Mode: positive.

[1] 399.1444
strong (>30%): 97.0290 [C5H5O2+] 102.0555 [C4H8NO2+] 136.0619 [C5H6N5+ protonated adenine] 250.0935 [C10H12N5O3+ (piece *CC1OC(n2cnc3c(N)ncnc32)C(O)C1O)]
medium (5-30%): 56.0503 [C3H6N+] 74.0608 [C3H8NO+] 264.0902 [C10H18NO5S+ (piece *C1OC(C[S+](C)CCC(N)C(=O)[O-])C(O)C1O)] 298.0968 399.1441 [precursor]
weak (<5%): 61.0115 [C2H5S+]
Neutral formula C15H22N6O5S ([M+H]+); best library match S-adenosyl-L-methionine, SMILES C[S+](CCC(N)C(=O)[O-])CC1OC(n2cnc3c(N)ncnc32)C(O)C1O. Compound class: Nucleosides, nucleotides, and analogues > 5-deoxyribonucleosides. Observed at 764 s. CE 35.

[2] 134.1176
strong (>30%): 72.0816 [C4H10N+]
medium (5-30%): 116.1073 [C6H14NO+] 134.1177 [precursor]
Ion C6H16NO2+, likely [M+H]+ of C6H15NO2; structure open. Observed at 1402 s. CE 35.

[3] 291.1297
strong (>30%): 70.0658 [C4H8N+] 116.0709 [C5H10NO2+ (piece *CCCC(N)C(=O)O)] 291.1296 [precursor]
medium (5-30%): 88.0399 [C3H6NO2+] 115.0869 [C5H11N2O+] 133.0973 [C5H13N2O2+ (piece *NCCCC(N)C(=O)O)] 134.0449 [C4H8NO4+ (piece *NC(CC(=O)O)C(=O)O)] 158.0560 [C5H8N3O3+] 158.0925 159.0765 [C6H11N2O3+] 176.0667 [C5H10N3O4+ (piece *NC(=N)NC(CC(=O)O)C(=O)O)] 228.0977 [C9H14N3O4+] 246.1084 [C9H16N3O5+] 273.1192
weak (<5%): 112.0873 [C5H10N3+] 113.0713 [C5H9N2O+] 131.0453 [C4H7N2O3+]
[M+H]+, C10H18N4O6, N=C(NCCCC(N)C(=O)O)NC(CC(=O)O)C(=O)O, Argininosuccinic acid [level 2]. Observed at 843 s. CE 35.

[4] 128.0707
strong (>30%): 82.0658 [C5H8N+] 128.0710 [precursor]
medium (5-30%): 53.9229 55.0550 [C4H7+] 67.0449 111.0922
Composition C6H10NO2+; not identified further. Observed at 1010 s. CE 35.
Ranked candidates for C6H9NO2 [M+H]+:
- 0.07 2,3,4,5-tetrahydropyridine-2-carboxylic acid, O=C(O)C1CCCC=N1
- 0.06 4-Methylene-proline, C=C1CNC(C(=O)O)C1
- 0.87 not listed

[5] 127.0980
strong (>30%): 85.0767 [C4H9N2+] 110.0717 [C5H8N3+] 127.0981 [precursor]
medium (5-30%): 68.0501 [C4H6N+] 85.0515 102.0225 120.0327 122.0119
Ion C5H11N4+, likely [M+H]+ of C5H10N4; structure open. Observed at 1182 s. CE 35.
Ranked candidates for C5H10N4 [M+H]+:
- 0.37 2-(3-cyanopropyl)guanidine, N#CCCCN=C(N)N
- 0.63 not listed

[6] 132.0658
strong (>30%): 90.0555 [C3H8NO2+]
medium (5-30%): 86.0607 [C4H8NO+]
Ion C5H10NO3+, likely [M+H]+ of C5H9NO3; structure open. Likely class: Carboxylic acids and derivatives. Observed at 680 s. CE 35.
Ranked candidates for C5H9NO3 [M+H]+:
- 0.28 N-acetylalanine, CC(=O)NC(C)C(=O)O
- 0.72 not listed

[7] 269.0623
strong (>30%): 88.0222 [C3H6NS+] 90.0378 [C3H8NS+] 134.0272 [C4H8NO2S+ (piece *SCCC(N)C(=O)O)] 136.0428 [C4H10NO2S+ (piece *SCCC(N)C(=O)O)]
medium (5-30%): 118.0324 [C4H8NOS+] 176.0254
weak (<5%): 134.9990 158.0150
[M+H]+, C8H16N2O4S2, NC(CCSSCCC(N)C(=O)O)C(=O)O, Homocystine [level 2] No standard was run, so an isomer is possible. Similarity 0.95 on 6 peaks. Observed at 765 s. CE 35.

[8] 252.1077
strong (>30%): 72.0452 [C3H6NO+] 84.0451 [C4H6NO+] 98.0606 [C5H8NO+] 126.0552 [C6H8NO2+] 144.0657 [C6H10NO3+] 216.0868 [C9H14NO5+] 234.0973 [C9H16NO6+] 252.1079 [precursor]
medium (5-30%): 56.0503 [C3H6N+] 68.0503 [C4H6N+] 70.0659 [C4H8N+] 80.0502 [C5H6N+] 96.0450 [C5H6NO+] 97.0290 [C5H5O2+] 104.1075 [C5H14NO+] 114.0553 [C5H8NO2+] 186.0763 [C8H12NO4+]
weak (<5%): 81.0342 [C5H5O+] 85.0291 [C4H5O2+] 99.0447 [C5H7O2+] 127.0391 [C6H7O3+]
Ion C9H18NO7+, likely [M+H]+ of C9H17NO7; structure open. Observed at 670 s. CE 35.
Ranked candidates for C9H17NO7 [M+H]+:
- 0.30 CC(OC(C(N)C=O)C(O)C(O)CO)C(=O)O
- 0.16 Muramic acid, CC(OC1C(N)C(O)OC(CO)C1O)C(=O)O
- 0.06 CC(OC1C(N)C(O)OC1C(O)CO)C(=O)O
- 0.06 CC(OC1C(N)C(O)OCC(O)C1O)C(=O)O
- 0.42 not listed

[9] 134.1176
strong (>30%): 72.0815 [C4H10N+]
medium (5-30%): 134.1178 [precursor]
weak (<5%): 116.1072 [C6H14NO+]
Ion C6H16NO2+, likely [M+H]+ of C6H15NO2; structure open. Observed at 1486 s. CE 35.

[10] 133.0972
strong (>30%): 72.0815 [C4H10N+]
medium (5-30%): 54.8981 61.0221 89.1081 [C4H13N2+] 105.0705 116.0711 [C5H10NO2+]
Composition C5H13N2O2+; not identified further. Observed at 1085 s. CE 35.
Ranked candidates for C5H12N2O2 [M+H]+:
- 0.11 4-aminobutylcarbamic acid, NCCCCNC(=O)O
- 0.89 not listed

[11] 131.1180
strong (>30%): 70.0658 [C4H8N+] 87.0922 [C4H11N2+] 107.9510 131.1182 [precursor]
medium (5-30%): 79.0486
Composition C6H15N2O+; not identified further. Observed at 1381 s. CE 35.

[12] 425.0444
strong (>30%): 122.0715 [C6H8N3+]
medium (5-30%): 81.0454 [C4H5N2+] 126.0374 [C6H8NS+] 224.0141 303.9803 425.0444 [precursor]
Composition C12H19N4O7P2S+; not identified further. Likely class: Diazines. Observed at 813 s. CE 35.
Ranked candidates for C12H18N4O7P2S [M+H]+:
- 0.30 Thiamine pyrophosphate, Cc1ncc(C[n+]2csc(CCOP(=O)([O-])OP(=O)(O)O)c2C)c(N)n1
- 0.70 not listed

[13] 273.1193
strong (>30%): 70.0659 [C4H8N+] 98.0355 [C3H4N3O+] 116.0710 [C5H10NO2+] 158.0562 [C5H8N3O3+] 273.1194 [precursor]
medium (5-30%): 140.0457 [C5H6N3O2+]
weak (<5%): 210.0869
Ion C10H17N4O5+, likely [M+H]+ of C10H16N4O5; structure open. Likely class: Carboxylic acids and derivatives. Observed at 773 s. CE 35.
Ranked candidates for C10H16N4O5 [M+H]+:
- 0.21 NC(CCCN=C1NC(=O)C(CC(=O)O)N1)C(=O)O (in silico)
- 0.79 not listed

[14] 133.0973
strong (>30%): 72.0815 [C4H10N+]
medium (5-30%): 72.8751 89.1080 [C4H13N2+] 105.0704 116.0712 [C5H10NO2+] 127.0257
Composition C5H13N2O2+; not identified further. Observed at 1054 s. CE 35.
Ranked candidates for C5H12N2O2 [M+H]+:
- 0.11 4-aminobutylcarbamic acid, NCCCCNC(=O)O
- 0.89 not listed

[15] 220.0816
strong (>30%): 74.0608 [C3H8NO+] 102.0554 [C4H8NO2+ (piece *CCC(N)C(=O)O)]
medium (5-30%): 56.0503 [C3H6N+] 74.0244 [C2H4NO2+] 101.0238 [C4H5O3+ (piece *C(=O)CCC(=O)O)] 120.0658 [C4H10NO3+ (piece *OCCC(N)C(=O)O)] 161.0962 220.0817 [precursor]
weak (<5%): 84.0451 [C4H6NO+]
Level 2: O-succinyl-homoserine | C8H13NO6 | [M+H]+ | NC(CCOC(=O)CCC(=O)O)C(=O)O. (Organic acids and derivatives / Carboxylic acids and derivatives). Observed at 679 s. CE 35.

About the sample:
Acquired on: Q Exactive
Preparation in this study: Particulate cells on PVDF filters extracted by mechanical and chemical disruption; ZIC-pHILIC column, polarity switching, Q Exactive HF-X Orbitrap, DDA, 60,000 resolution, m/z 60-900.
Sample: run type: standard; method: HILIC positive mode DDA; material: standard mix of compounds in water; chromatography: HILIC; SeQuant ZIC- pHILIC (150 x 2.1mm,5um); sample source: Standards
Data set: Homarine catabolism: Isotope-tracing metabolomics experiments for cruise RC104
